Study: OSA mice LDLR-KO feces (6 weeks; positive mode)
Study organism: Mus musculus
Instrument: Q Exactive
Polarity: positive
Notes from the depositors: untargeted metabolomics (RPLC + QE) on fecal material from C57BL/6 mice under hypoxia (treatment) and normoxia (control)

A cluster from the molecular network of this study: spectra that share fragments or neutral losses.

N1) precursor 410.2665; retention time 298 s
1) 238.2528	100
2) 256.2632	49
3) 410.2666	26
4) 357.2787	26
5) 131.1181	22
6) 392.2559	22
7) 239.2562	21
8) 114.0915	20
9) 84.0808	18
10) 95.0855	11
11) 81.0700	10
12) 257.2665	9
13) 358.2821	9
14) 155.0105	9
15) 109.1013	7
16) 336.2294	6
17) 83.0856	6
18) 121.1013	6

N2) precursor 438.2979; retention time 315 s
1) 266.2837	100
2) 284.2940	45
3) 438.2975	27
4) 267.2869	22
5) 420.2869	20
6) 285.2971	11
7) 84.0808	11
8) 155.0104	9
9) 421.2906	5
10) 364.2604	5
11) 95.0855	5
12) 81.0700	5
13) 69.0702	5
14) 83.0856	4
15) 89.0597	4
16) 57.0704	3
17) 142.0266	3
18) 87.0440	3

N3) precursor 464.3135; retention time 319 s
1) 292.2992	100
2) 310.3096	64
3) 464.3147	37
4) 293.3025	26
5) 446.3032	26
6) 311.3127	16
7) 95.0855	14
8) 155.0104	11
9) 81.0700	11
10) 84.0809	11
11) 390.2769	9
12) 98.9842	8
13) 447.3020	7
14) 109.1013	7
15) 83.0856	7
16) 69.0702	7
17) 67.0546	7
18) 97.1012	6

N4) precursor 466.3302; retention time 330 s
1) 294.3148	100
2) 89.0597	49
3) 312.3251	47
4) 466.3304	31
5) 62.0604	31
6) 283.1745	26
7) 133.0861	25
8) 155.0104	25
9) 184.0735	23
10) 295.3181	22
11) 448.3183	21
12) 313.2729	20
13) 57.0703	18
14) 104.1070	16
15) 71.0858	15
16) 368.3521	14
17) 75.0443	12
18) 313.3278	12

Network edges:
N3 = N2 +C2H2 (26.0156)
N2 = N1 +C2H4 (28.0314)
N4 = N2 +C2H4 (28.0323)

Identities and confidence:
N2: Level 3: C21H44NO6P | [M+H]+ | LPE O-16:1 or isomer.
N3: Ion C23H47NO6P+, likely [M+H]+ of C23H46NO6P; structure open.
N1: Propagated from N2 (-C2H4): C19H40NO6P as [M+H]+. Likely change: C2H4 fewer (chain two carbons shorter).
N4: Ion C23H49NO6P+, likely [M+H]+ of C23H48NO6P; structure open. Likely class: Glycerophospholipids.
